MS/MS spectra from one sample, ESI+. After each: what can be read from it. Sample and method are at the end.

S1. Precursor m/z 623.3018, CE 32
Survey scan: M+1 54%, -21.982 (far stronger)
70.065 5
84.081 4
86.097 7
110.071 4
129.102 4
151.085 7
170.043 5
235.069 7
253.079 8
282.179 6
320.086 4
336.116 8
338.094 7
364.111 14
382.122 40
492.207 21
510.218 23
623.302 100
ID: Likely formula C26H44N6O10 ([M+Na]+, ion C26H44N6NaO10+). Class: Polypeptides. (p = 0.95). Retention time: 357 s.
Fragment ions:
- 623.302: C26H44N6NaO10+ (precursor)
- 510.218: C20H33N5NaO9+ (C6H11NO lost)
- 492.207: C20H31N5NaO8+ (C6H13NO2 lost)
- 320.086: C12H15N3NaO6+
- 282.179: C12H25N3NaO3+
- 253.079: C9H14N2NaO5+
- 235.069: C9H12N2NaO4+
- 170.043: C5H9NNaO4+
- 151.085: C6H12N2NaO+
- 129.102: C6H13N2O+
- 110.071: C5H8N3+
- 86.097: C5H12N+
- 84.081: C5H10N+
- 70.065: C4H8N+

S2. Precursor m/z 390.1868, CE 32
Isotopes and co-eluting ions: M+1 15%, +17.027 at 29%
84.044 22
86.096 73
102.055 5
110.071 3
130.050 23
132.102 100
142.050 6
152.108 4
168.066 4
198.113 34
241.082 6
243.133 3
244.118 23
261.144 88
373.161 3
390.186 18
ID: Likely formula C16H27N3O8 ([M+H]+, ion C16H28N3O8+). (p = 0.99). Retention time: 349 s.
Fragment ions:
- 390.186: C16H28N3O8+ (precursor)
- 261.144: C11H21N2O5+ (C5H7NO3 lost)
- 244.118: C11H18NO5+ (C5H10N2O3 lost)
- 241.082: C10H13N2O5+ (C6H15NO3 lost)
- 198.113: C10H16NO3+ (C6H12N2O5 lost)
- 168.066: C8H10NO3+
- 142.050: C6H8NO3+
- 132.102: C6H14NO2+
- 130.050: C5H8NO3+
- 102.055: C4H8NO2+
- 86.096: C5H12N+
- 84.044: C4H6NO+
Chance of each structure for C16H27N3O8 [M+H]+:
- CC(C)CC(NC(=O)CCC(NC(=O)CCC(N)C(=O)O)C(=O)O)C(=O)O (in silico) (19%)
- not listed (81%)

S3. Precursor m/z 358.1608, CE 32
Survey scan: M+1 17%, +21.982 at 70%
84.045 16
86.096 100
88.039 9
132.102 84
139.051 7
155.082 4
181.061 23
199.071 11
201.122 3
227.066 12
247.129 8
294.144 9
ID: Likely formula C15H23N3O7 ([M+H]+, ion C15H24N3O7+). (p = 0.91). Retention time: 392 s.
Fragment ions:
- 247.129: C10H19N2O5+ (C5H5NO2 lost)
- 227.066: C9H11N2O5+ (C6H13NO2 lost)
- 199.071: C8H11N2O4+ (C7H13NO3 lost)
- 181.061: C8H9N2O3+ (C7H15NO4 lost)
- 139.051: C6H7N2O2+
- 132.102: C6H14NO2+
- 88.039: C3H6NO2+
- 86.096: C5H12N+
- 84.045: C4H6NO+
Chance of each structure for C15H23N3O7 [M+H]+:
- CCC(C)C(NC(=O)C(CC(=O)O)NC(=O)C1CCC(=O)N1)C(=O)O (in silico) (14%)
- not listed (86%)

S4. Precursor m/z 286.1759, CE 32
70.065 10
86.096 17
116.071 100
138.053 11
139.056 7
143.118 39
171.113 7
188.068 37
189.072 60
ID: Likely formula C13H23N3O4 ([M+H]+, ion C13H24N3O4+). Class: Carboxylic acids and derivatives. (p = 0.99). Retention time: 356 s.
Fragment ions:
- 171.113: C8H15N2O2+ (C5H9NO2 lost)
- 143.118: C7H15N2O+ (C6H9NO3 lost)
- 116.071: C5H10NO2+ (C8H14N2O2 lost)
- 86.096: C5H12N+
- 70.065: C4H8N+
Chance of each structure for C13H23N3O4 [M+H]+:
- Gly-Ile-Pro, CCC(C)C(NC(=O)CN)C(=O)N1CCCC1C(=O)O (7%)
- Gly-Leu-Pro, CC(C)CC(NC(=O)CN)C(=O)N1CCCC1C(=O)O (6%)
- CC(C)CC(N)C(=O)NCC(=O)N1CCCC1C(=O)O (5%)
- not listed (82%)

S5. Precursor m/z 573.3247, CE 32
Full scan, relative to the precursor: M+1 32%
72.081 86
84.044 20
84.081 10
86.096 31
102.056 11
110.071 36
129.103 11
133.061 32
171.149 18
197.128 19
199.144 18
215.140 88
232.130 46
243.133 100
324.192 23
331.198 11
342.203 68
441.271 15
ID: Likely formula C25H44N6O9 ([M+H]+, ion C25H45N6O9+). Class: Carboxylic acids and derivatives. (p = 1.00). Retention time: 387 s.
Fragment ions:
- 441.271: C21H37N4O6+ (C4H8N2O3 lost)
- 342.203: C16H28N3O5+
- 331.198: C14H27N4O5+
- 324.192: C16H26N3O4+
- 243.133: C11H19N2O4+
- 232.130: C9H18N3O4+
- 215.140: C10H19N2O3+
- 199.144: C10H19N2O2+
- 197.128: C10H17N2O2+
- 171.149: C9H19N2O+
- 133.061: C4H9N2O3+
- 129.103: C6H13N2O+
- 110.071: C5H8N3+
- 102.056: C4H8NO2+
- 86.096: C5H12N+
- 84.081: C5H10N+
- 84.044: C4H6NO+
- 72.081: C4H10N+
Chance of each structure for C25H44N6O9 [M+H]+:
- CC(C)CC(NC(=O)C(N)CCC(=O)O)C(=O)NC(C(=O)NC(C(=O)NC(CC(N)=O)C(=O)O)C(C)C)C(C)C (in silico) (15%)
- not listed (85%)

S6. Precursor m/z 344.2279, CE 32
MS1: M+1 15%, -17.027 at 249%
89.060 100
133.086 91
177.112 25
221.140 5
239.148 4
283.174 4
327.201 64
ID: Best structure, with high confidence: heptaethylene glycol, OCCOCCOCCOCCOCCOCCOCCO (C14H30O8, [M+NH4]+). Class: Organooxygen compounds. (p = 0.96). Retention time: 389 s.
Fragment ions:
- 327.201: C14H31O8+ (NH3 lost)
- 177.112: C8H17O4+ (*CCOCCOCCOCCO)
- 133.086: C6H13O3+ (*CCOCCOCCO)
- 89.060: C4H9O2+ (*CCOCCO)
Chance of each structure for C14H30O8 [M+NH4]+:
- heptaethylene glycol, OCCOCCOCCOCCOCCOCCOCCO (96%)
- not listed (4%)

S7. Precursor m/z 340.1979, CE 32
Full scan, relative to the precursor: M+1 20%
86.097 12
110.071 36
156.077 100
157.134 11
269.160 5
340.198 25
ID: Likely formula C15H25N5O4 ([M+H]+, ion C15H26N5O4+). Class: Polypeptides. (p = 0.98). Retention time: 366 s.
Fragment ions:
- 340.198: C15H26N5O4+ (precursor)
- 269.160: C12H21N4O3+ (C3H5NO lost)
- 157.134: C8H17N2O+ (C7H9N3O3 lost)
- 156.077: C6H10N3O2+ (C9H16N2O2 lost)
- 110.071: C5H8N3+
- 86.097: C5H12N+
Chance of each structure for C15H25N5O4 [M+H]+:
- CCC(C)C(NC(=O)C(C)N)C(=O)NC(Cc1cnc[nH]1)C(=O)O (46%)
- CC(C)CC(NC(=O)C(C)N)C(=O)NC(Cc1cnc[nH]1)C(=O)O (5%)
- not listed (49%)

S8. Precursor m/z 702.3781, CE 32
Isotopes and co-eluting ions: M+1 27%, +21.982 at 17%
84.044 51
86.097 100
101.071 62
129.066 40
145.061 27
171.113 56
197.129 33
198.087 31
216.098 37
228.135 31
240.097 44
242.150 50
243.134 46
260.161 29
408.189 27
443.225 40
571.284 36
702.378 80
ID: Likely formula C29H51N9O11 ([M+H]+, ion C29H52N9O11+). Class: Polypeptides. (p = 0.98). Retention time: 376 s.
Fragment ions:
- 702.378: C29H52N9O11+ (precursor)
- 571.284: C23H39N8O9+ (C6H13NO2 lost)
- 408.189: C18H26N5O6+
- 260.161: C11H22N3O4+
- 243.134: C11H19N2O4+
- 242.150: C11H20N3O3+
- 240.097: C8H12N6O3+•
- 228.135: C10H18N3O3+
- 216.098: C8H14N3O4+
- 198.087: C8H12N3O3+
- 197.129: C10H17N2O2+
- 171.113: C8H15N2O2+
- 145.061: C5H9N2O3+
- 129.066: C5H9N2O2+
- 101.071: C4H9N2O+
- 86.097: C5H12N+
- 84.044: C4H6NO+

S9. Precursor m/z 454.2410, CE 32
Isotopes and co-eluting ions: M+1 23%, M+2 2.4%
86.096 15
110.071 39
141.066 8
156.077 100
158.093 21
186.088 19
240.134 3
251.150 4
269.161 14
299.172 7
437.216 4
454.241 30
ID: Likely formula C19H31N7O6 ([M+H]+, ion C19H32N7O6+). Class: Polypeptides. (p = 1.00). Retention time: 365 s.
Fragment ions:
- 454.241: C19H32N7O6+ (precursor)
- 299.172: C13H23N4O4+ (C6H9N3O2 lost)
- 269.161: C12H21N4O3+ (C7H11N3O3 lost)
- 186.088: C7H12N3O3+
- 158.093: C6H12N3O2+
- 156.077: C6H10N3O2+
- 141.066: C6H9N2O2+
- 110.071: C5H8N3+
- 86.096: C5H12N+
Chance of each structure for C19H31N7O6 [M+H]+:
- CC(C)CC(NC(=O)C(C)NC(=O)C(N)CC(N)=O)C(=O)NC(Cc1cnc[nH]1)C(=O)O (in silico) (13%)
- not listed (87%)

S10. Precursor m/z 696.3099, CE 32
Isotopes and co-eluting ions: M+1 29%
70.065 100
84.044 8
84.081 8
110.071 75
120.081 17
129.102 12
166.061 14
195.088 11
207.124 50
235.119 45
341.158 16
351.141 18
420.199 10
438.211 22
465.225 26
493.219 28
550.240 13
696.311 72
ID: Likely formula C32H41N9O9 ([M+H]+, ion C32H42N9O9+). Class: Polypeptides. (p = 0.98). Retention time: 373 s.
Fragment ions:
- 696.311: C32H42N9O9+ (precursor)
- 550.240: C27H32N7O6+ (C5H10N2O3 lost)
- 438.211: C18H28N7O6+
- 341.158: C13H21N6O5+
- 207.124: C10H15N4O+
- 195.088: C8H11N4O2+
- 166.061: C7H8N3O2+
- 129.102: C6H13N2O+
- 120.081: C8H10N+
- 110.071: C5H8N3+
- 84.081: C5H10N+
- 84.044: C4H6NO+
- 70.065: C4H8N+
Chance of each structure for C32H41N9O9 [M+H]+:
- NC(=O)CCC(NC(=O)CNC(=O)C(Cc1cnc[nH]1)NC(=O)C1CCCN1C(=O)C(Cc1ccccc1)NC(=O)C1CCC(=O)N1)C(=O)O (in silico) (21%)
- not listed (79%)

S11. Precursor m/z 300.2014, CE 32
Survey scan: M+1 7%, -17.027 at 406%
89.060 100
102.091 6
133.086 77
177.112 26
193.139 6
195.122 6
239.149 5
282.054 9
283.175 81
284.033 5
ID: Best structure, with high confidence: Hexaethylene glycol, OCCOCCOCCOCCOCCOCCO (C12H26O7, [M+NH4]+). Class: Organooxygen compounds. (p = 0.93). Retention time: 353 s.
Fragment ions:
- 283.175: C12H27O7+ (NH3 lost)
- 239.149: C10H23O6+ (*OCCOCCOCCOCCOCCO)
- 133.086: C6H13O3+ (*CCOCCOCCO)
- 89.060: C4H9O2+ (*CCOCCO)
Chance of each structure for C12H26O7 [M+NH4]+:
- Hexaethylene glycol, OCCOCCOCCOCCOCCOCCO (93%)
- not listed (7%)

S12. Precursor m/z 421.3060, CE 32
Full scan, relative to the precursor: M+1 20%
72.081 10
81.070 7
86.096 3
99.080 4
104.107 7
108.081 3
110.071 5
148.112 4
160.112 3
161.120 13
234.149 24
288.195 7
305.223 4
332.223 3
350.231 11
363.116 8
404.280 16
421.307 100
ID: Ion formula probably C24H41N2O4+. (p = 0.82). Retention time: 387 s.
Fragment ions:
- 421.307: C24H41N2O4+ (precursor)
- 404.280: C24H38NO4+ (NH3 lost)
- 332.223: C20H30NO3+ (C4H11NO lost)
- 305.223: C18H29N2O2+ (C6H12O2 lost)
- 234.149: C14H20NO2+ (C10H21NO2 lost)
- 161.120: C11H15N+•
- 160.112: C11H14N+
- 148.112: C10H14N+
- 108.081: C7H10N+
- 104.107: C5H14NO+
- 99.080: C6H11O+
- 86.096: C5H12N+
- 81.070: C6H9+
- 72.081: C4H10N+

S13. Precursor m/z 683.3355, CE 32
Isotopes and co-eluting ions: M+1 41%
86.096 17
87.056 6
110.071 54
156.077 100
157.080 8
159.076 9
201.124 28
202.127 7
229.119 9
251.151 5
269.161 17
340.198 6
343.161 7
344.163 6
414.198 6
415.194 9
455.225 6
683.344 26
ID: Likely formula C29H46N8O11 ([M+H]+, ion C29H47N8O11+). Class: Polypeptides. (p = 0.93). Retention time: 364 s.
Fragment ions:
- 683.344: C29H47N8O11+ (precursor)
- 344.163: C19H18N7+
- 251.151: C12H19N4O2+
- 201.124: C9H17N2O3+
- 159.076: C6H11N2O3+
- 156.077: C6H10N3O2+
- 110.071: C5H8N3+
- 87.056: C3H7N2O+
- 86.096: C5H12N+

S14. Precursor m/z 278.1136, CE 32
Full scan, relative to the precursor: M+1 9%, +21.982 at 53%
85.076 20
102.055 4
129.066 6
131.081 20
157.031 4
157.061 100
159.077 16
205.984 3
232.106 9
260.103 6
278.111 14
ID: Likely formula C13H15N3O4 ([M+H]+, ion C13H16N3O4+). Class: Carboxylic acids and derivatives. (p = 0.99). Retention time: 389 s.
Fragment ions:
- 278.111: C13H16N3O4+ (precursor)
- 260.103: C13H14N3O3+ (H2O lost)
- 159.077: C6H11N2O3+ (C7H5NO lost)
- 157.061: C6H9N2O3+ (C7H7NO lost)
- 131.081: C5H11N2O2+ (C8H5NO2 lost)
- 129.066: C5H9N2O2+ (C8H7NO2 lost)
- 102.055: C4H8NO2+ (C9H8N2O2 lost)
- 85.076: C4H9N2+ (C9H7NO4 lost)
Chance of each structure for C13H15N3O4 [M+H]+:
- O=C(O)CN1CCN(C(=O)Nc2ccccc2)CC1=O (in silico) (21%)
- not listed (79%)

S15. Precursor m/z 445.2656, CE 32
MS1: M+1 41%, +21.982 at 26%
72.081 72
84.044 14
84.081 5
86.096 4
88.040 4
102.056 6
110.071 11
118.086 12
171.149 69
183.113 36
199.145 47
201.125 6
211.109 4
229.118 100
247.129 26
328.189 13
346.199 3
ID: Likely formula C20H36N4O7 ([M+H]+, ion C20H37N4O7+). Class: Polypeptides. (p = 1.00). Retention time: 378 s.
Fragment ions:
- 247.129: C10H19N2O5+ (C10H18N2O2 lost)
- 229.118: C10H17N2O4+
- 199.145: C10H19N2O2+
- 183.113: C9H15N2O2+
- 171.149: C9H19N2O+
- 118.086: C5H12NO2+
- 110.071: C5H8N3+
- 102.056: C4H8NO2+
- 86.096: C5H12N+
- 84.081: C5H10N+
- 84.044: C4H6NO+
- 72.081: C4H10N+
Chance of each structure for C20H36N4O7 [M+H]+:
- CC(C)C(N)C(=O)NC(C(=O)NC(CCC(=O)O)C(=O)NC(C(=O)O)C(C)C)C(C)C (in silico) (19%)
- not listed (81%)

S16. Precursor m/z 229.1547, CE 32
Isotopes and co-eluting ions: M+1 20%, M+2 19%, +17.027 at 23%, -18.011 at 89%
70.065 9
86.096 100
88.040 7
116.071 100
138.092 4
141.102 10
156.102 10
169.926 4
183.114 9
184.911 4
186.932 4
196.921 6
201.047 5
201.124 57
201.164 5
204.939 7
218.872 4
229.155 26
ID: Likely formula C11H20N2O3 ([M+H]+, ion C11H21N2O3+). Class: Carboxylic acids and derivatives. (p = 0.93). Retention time: 386 s.
Fragment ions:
- 229.155: C11H21N2O3+ (precursor)
- 201.124: C9H17N2O3+ (C2H4 lost)
- 156.102: C8H14NO2+ (C3H7NO lost)
- 141.102: C7H13N2O+ (C4H8O2 lost)
- 138.092: C8H12NO+ (C3H9NO2 lost)
- 116.071: C5H10NO2+ (C6H11NO lost)
- 88.040: C3H6NO2+ (C8H15NO lost)
- 86.096: C5H12N+ (C6H9NO3 lost)
- 70.065: C4H8N+ (C7H13NO3 lost)
Chance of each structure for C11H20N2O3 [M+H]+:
- H-Ile-Pro-OH, CCC(C)C(N)C(=O)N1CCCC1C(=O)O (36%)
- Leucylproline, CC(C)CC(N)C(=O)N1CCCC1C(=O)O (14%)
- CC(C)(C)C(N)C(=O)N1CCCC1C(=O)O (5%)
- not listed (45%)

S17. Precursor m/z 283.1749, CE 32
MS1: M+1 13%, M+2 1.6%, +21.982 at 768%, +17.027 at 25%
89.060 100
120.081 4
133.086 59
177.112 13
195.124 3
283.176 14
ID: Neutral formula C12H26O7 ([M+H]+); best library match Hexaethylene glycol, SMILES O(CCOCCOCCO)CCOCCOCCO. Regioisomers cannot be ruled out by MS2. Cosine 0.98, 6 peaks. Possibly an in-source product of S11. Retention time: 353 s.
Fragment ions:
- 283.176: C12H27O7+ (precursor)
- 177.112: C8H17O4+ (*CCOCCOCCOCCO)
- 133.086: C6H13O3+ (*CCOCCOCCO)
- 89.060: C4H9O2+ (*CCOCCO)

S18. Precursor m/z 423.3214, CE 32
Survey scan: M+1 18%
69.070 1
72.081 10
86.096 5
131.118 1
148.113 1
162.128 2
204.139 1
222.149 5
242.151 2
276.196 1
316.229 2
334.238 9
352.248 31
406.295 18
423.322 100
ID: The ion is C24H43N2O4+. (p = 0.96). Retention time: 349 s.
Fragment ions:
- 423.322: C24H43N2O4+ (precursor)
- 406.295: C24H40NO4+ (NH3 lost)
- 352.248: C20H34NO4+ (C4H9N lost)
- 334.238: C20H32NO3+ (C4H11NO lost)
- 276.196: C17H26NO2+ (C7H17NO2 lost)
- 222.149: C13H20NO2+
- 204.139: C13H18NO+
- 162.128: C11H16N+
- 131.118: C6H15N2O+
- 86.096: C5H12N+
- 72.081: C4H10N+

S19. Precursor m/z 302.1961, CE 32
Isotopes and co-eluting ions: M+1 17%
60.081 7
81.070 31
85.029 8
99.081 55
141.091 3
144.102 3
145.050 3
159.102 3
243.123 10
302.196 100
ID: Likely formula C15H27NO5 ([M+H]+, ion C15H28NO5+). (p = 0.94). Retention time: 376 s.
Fragment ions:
- 302.196: C15H28NO5+ (precursor)
- 243.123: C12H19O5+ (C3H9N lost)
- 159.102: C8H15O3+ (C7H13NO2 lost)
- 145.050: C6H9O4+ (C9H19NO lost)
- 144.102: C7H14NO2+ (C8H14O3 lost)
- 141.091: C8H13O2+ (C7H15NO3 lost)
- 99.081: C6H11O+
- 85.029: C4H5O2+
- 81.070: C6H9+
- 60.081: C3H10N+
Chance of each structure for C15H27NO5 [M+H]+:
- CC1CCCC(CC(=O)OC(CC(=O)[O-])C[N+](C)(C)C)O1 (in silico) (12%)
- CCC1CCC(CC(=O)OC(CC(=O)[O-])C[N+](C)(C)C)O1 (in silico) (3%)
- not listed (85%)

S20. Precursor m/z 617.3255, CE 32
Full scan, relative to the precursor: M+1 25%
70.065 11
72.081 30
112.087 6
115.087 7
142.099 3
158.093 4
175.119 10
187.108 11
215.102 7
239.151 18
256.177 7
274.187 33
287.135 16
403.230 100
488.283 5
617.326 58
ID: Likely formula C25H44N8O10 ([M+H]+, ion C25H45N8O10+). Class: Carboxylic acids and derivatives. (p = 0.99). Retention time: 344 s.
Fragment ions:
- 617.326: C25H45N8O10+ (precursor)
- 488.283: C20H38N7O7+ (C5H7NO3 lost)
- 274.187: C11H24N5O3+
- 256.177: C11H22N5O2+
- 239.151: C11H19N4O2+
- 187.108: C8H15N2O3+
- 175.119: C6H15N4O2+
- 158.093: C6H12N3O2+
- 115.087: C5H11N2O+
- 112.087: C5H10N3+
- 72.081: C4H10N+
- 70.065: C4H8N+
Chance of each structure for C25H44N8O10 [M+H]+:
- CC(C)C(N)C(=O)NC(CC(=O)O)C(=O)NC(C(=O)NC(CCCNC(=N)N)C(=O)NC(CCC(=O)O)C(=O)O)C(C)C (in silico) (7%)
- CC(C)C(NC(=O)C(N)CC(=O)O)C(=O)NC(C(=O)NC(CCCNC(=N)N)C(=O)NC(CCC(=O)O)C(=O)O)C(C)C (in silico) (5%)
- not listed (88%)

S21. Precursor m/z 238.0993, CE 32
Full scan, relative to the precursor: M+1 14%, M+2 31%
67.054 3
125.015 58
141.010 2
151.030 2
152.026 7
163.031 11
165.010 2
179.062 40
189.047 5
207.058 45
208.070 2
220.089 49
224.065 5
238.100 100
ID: Best structure, with high confidence: Ketamine, CNC1(c2ccccc2Cl)CCCCC1=O (C13H16ClNO, [M+H]+). Class: Benzene and substituted derivatives. (p = 0.96). Retention time: 388 s.
Fragment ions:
- 238.100: C13H17ClNO+ (precursor)
- 220.089: C13H15ClN+ (H2O lost)
- 207.058: C12H12ClO+ (CH5N lost)
- 189.047: C12H10Cl+ (CH7NO lost)
- 179.062: C11H12Cl+ (C2H5NO lost)
- 165.010: C9H6ClO+ (C4H11N lost)
- 163.031: C10H8Cl+ (C3H9NO lost)
- 152.026: C8H7ClN+ (C5H10O lost)
- 125.015: C7H6Cl+ chlorobenzyl
- 67.054: C5H7+ (C8H10ClNO lost)
Chance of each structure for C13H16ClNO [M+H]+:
- Ketamine, CNC1(c2ccccc2Cl)CCCCC1=O (96%)
- not listed (4%)

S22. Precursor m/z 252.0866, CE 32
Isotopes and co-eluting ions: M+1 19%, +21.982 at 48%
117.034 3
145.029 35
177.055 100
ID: The ion is C12H14NO5+. (p = 0.99). Retention time: 384 s.
Fragment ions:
- 177.055: C10H9O3+ (C2H5NO2 lost)
- 145.029: C9H5O2+ (C3H9NO3 lost)

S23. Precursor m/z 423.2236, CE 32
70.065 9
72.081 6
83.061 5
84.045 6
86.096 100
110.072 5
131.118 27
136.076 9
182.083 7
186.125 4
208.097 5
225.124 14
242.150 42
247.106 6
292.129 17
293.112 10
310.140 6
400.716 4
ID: Likely formula C20H30N4O6 ([M+H]+, ion C20H31N4O6+). Class: Polypeptides. (p = 0.99). Retention time: 347 s.
Fragment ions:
- 310.140: C14H20N3O5+ (C6H11NO lost)
- 293.112: C14H17N2O5+ (C6H14N2O lost)
- 292.129: C14H18N3O4+ (C6H13NO2 lost)
- 242.150: C11H20N3O3+ (C9H11NO3 lost)
- 225.124: C11H17N2O3+ (C9H14N2O3 lost)
- 208.097: C11H14NO3+
- 136.076: C8H10NO+
- 131.118: C6H15N2O+
- 110.072: C5H8N3+
- 86.096: C5H12N+
- 84.045: C4H6NO+
- 83.061: C4H7N2+
- 72.081: C4H10N+
- 70.065: C4H8N+
Chance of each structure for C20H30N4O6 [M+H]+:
- Ile-Gln-Tyr, CCC(C)C(N)C(=O)NC(CCC(N)=O)C(=O)NC(Cc1ccc(O)cc1)C(=O)O (44%)
- Leu-Gln-Tyr, CC(C)CC(N)C(=O)NC(CCC(N)=O)C(=O)NC(Cc1ccc(O)cc1)C(=O)O (8%)
- not listed (48%)

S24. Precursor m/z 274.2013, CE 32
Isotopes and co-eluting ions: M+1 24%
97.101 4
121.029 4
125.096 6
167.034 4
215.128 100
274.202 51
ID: The ion is C14H28NO4+. Class: Organonitrogen compounds. (p = 0.99). Retention time: 390 s.
Fragment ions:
- 274.202: C14H28NO4+ (precursor)
- 215.128: C11H19O4+ (C3H9N lost)
- 125.096: C8H13O+ (C6H15NO3 lost)
- 121.029: C7H5O2+ (C7H23NO2 lost)

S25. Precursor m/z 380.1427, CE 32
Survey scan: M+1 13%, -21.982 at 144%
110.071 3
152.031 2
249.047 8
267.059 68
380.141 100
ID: Likely formula C15H23N3O7 ([M+Na]+, ion C15H23N3NaO7+). (p = 0.98). Retention time: 392 s.
Fragment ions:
- 380.141: C15H23N3NaO7+ (precursor)
- 267.059: C9H12N2NaO6+ (C6H11NO lost)
- 249.047: C9H10N2NaO5+ (C6H13NO2 lost)
- 110.071: C5H8N3+
Chance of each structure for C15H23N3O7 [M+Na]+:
- CCC(C)C(NC(=O)C(CC(=O)O)NC(=O)C1CCC(=O)N1)C(=O)O (in silico) (10%)
- CC(C)CC(NC(=O)C(CC(=O)O)NC(=O)C1CCC(=O)N1)C(=O)O (in silico) (8%)
- not listed (82%)

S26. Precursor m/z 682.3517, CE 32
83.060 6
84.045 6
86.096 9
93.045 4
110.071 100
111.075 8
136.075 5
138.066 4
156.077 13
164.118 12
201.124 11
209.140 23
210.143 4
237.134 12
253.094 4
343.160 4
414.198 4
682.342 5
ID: Likely formula C29H47N9O10 ([M+H]+, ion C29H48N9O10+). (p = 0.93). Retention time: 366 s.
Fragment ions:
- 237.134: C11H17N4O2+
- 209.140: C10H17N4O+
- 201.124: C9H17N2O3+
- 164.118: C9H14N3+
- 156.077: C6H10N3O2+
- 138.066: C6H8N3O+
- 136.075: C8H10NO+
- 110.071: C5H8N3+
- 93.045: C5H5N2+
- 86.096: C5H12N+
- 84.045: C4H6NO+
- 83.060: C4H7N2+

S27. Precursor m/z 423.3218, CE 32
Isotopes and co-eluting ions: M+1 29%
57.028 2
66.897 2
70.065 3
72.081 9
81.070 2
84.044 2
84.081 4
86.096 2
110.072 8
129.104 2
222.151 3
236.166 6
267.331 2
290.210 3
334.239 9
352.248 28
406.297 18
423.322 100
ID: The ion is C24H43N2O4+. (p = 0.98). Retention time: 378 s.
Fragment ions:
- 423.322: C24H43N2O4+ (precursor)
- 406.297: C24H40NO4+ (NH3 lost)
- 352.248: C20H34NO4+ (C4H9N lost)
- 334.239: C20H32NO3+ (C4H11NO lost)
- 86.096: C5H12N+
- 84.081: C5H10N+
- 84.044: C4H6NO+
- 81.070: C6H9+
- 72.081: C4H10N+
- 70.065: C4H8N+

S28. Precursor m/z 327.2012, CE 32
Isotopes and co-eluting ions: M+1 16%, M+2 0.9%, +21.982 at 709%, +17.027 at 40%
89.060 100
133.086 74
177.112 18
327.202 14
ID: The ion is C14H31O8+. Class: Organooxygen compounds. (p = 1.00). Retention time: 388 s.
Fragment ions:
- 327.202: C14H31O8+ (precursor)
- 177.112: C8H17O4+ (C6H14O4 lost)
- 133.086: C6H13O3+ (C8H18O5 lost)
- 89.060: C4H9O2+

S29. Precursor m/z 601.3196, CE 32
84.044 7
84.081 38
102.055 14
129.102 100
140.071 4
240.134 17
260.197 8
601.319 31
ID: The ion is C26H45N6O10+. Class: Polypeptides. (p = 0.98). Retention time: 355 s.
Fragment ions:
- 601.319: C26H45N6O10+ (precursor)
- 260.197: C12H26N3O3+
- 240.134: C11H18N3O3+
- 140.071: C7H10NO2+
- 129.102: C6H13N2O+
- 102.055: C4H8NO2+
- 84.081: C5H10N+
- 84.044: C4H6NO+

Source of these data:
Instrument: Thermo Q Exactive HF-X Orbitrap
Study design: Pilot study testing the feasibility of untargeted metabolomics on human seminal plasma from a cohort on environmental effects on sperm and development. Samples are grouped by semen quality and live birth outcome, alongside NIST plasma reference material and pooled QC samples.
Run type: pooled QC
Sample: chromatography: Reversed phase; Acquity UPLC HSS T3 C18 (100 x 2.1mm, 1.8um); material: Seminal plasma
Study: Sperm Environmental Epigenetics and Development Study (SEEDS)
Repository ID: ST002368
